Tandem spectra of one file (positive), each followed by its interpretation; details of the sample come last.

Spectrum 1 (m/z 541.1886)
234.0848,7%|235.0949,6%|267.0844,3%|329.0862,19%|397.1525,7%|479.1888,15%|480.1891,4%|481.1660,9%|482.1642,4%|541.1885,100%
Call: Likely formula C23H34O13 ([M+Na]+, ion C23H34NaO13+). It comes off at 223 s.
Candidates for C23H34O13 [M+Na]+, with the chance of each: COc1cc(CCCO)cc(OC)c1OC1OC(COC(=O)CC(C)(O)CC(=O)O)C(O)C(O)C1O (in silico) 0.21 | other 0.79
Peak formulas, by exact mass: 234.0848 = C11H15NaO4+• | 397.1525 = C19H25O9+ | 479.1888 = C22H32NaO10+ | 481.1660 = C21H30NaO11+ | 541.1885 = precursor

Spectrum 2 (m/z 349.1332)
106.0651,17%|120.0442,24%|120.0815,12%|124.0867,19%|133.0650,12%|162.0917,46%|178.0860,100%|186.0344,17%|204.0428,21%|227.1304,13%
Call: Likely formula C16H20N4O3S ([M+H]+, ion C16H21N4O3S+). It comes off at 263 s.
Candidates for C16H20N4O3S [M+H]+, with the chance of each: CC(=O)CCNc1ccc(S(=O)(=O)Nc2nc(C)cc(C)n2)cc1 (in silico) 0.10 | other 0.90
Peak formulas, by exact mass: 106.0651 = C7H8N+ | 120.0442 = C7H6NO+ | 120.0815 = C8H10N+ | 124.0867 = C6H10N3+ | 133.0650 = C9H9O+ | 162.0917 = C10H12NO+ | 178.0860 = C10H12NO2+ | 204.0428 = C6H10N3O3S+

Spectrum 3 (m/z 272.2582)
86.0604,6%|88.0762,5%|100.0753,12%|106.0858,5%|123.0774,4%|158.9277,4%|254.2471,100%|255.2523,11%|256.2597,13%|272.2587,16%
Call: Likely formula C16H33NO2 ([M+H]+, ion C16H34NO2+). It comes off at 356 s.
Candidates for C16H33NO2 [M+H]+, with the chance of each: CCCCCCCCCCCCN1CCOC(O)C1 (in silico) 0.11 | other 0.89
Peak formulas, by exact mass: 86.0604 = C4H8NO+ | 88.0762 = C4H10NO+ | 100.0753 = C5H10NO+ | 106.0858 = C4H12NO2+ | 254.2471 = C16H32NO+ | 272.2587 = precursor

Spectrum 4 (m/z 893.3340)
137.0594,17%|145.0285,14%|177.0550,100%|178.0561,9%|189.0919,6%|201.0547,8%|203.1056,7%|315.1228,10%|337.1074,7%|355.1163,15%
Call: Composition C50H53O15+; not identified further. It comes off at 367 s.
Peak formulas, by exact mass: 137.0594 = C8H9O2+ | 145.0285 = C9H5O2+ | 177.0550 = C10H9O3+ | 189.0919 = C12H13O2+ | 201.0547 = C12H9O3+ | 203.1056 = C13H15O2+ | 315.1228 = C18H19O5+ | 337.1074 = C20H17O5+ | 355.1163 = C20H19O6+

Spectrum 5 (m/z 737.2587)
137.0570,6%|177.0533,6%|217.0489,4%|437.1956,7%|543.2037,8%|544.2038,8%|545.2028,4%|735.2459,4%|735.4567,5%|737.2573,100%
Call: Likely formula C40H42O12 ([M+Na]+, ion C40H42NaO12+). It comes off at 386 s.
Candidates for C40H42O12 [M+Na]+, with the chance of each: COc1cc(C=CC(=O)OCC(Cc2ccc(O)c(OC)c2)C(COC(=O)C=Cc2ccc(O)c(OC)c2)Cc2ccc(O)c(OC)c2)ccc1O 0.38 | COc1ccc(C=CC(=O)OCC(Cc2ccc(O)c(OC)c2)C(COC(=O)C=Cc2ccc(O)c(OC)c2)Cc2ccc(O)c(OC)c2)cc1O 0.14 | other 0.48
Peak formulas, by exact mass: 137.0570 = C6H10NaO2+ | 177.0533 = C8H10NaO3+ | 543.2037 = C32H31O8+ | 737.2573 = precursor

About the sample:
Organism or sample type: Homo sapiens
Mass spectrometer: maXis
Preparation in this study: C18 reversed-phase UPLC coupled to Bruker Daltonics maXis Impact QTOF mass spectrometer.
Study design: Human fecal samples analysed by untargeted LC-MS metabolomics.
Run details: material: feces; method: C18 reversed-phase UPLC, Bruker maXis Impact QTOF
Project: ONR - Human- QTOF
Keywords: human, fecal
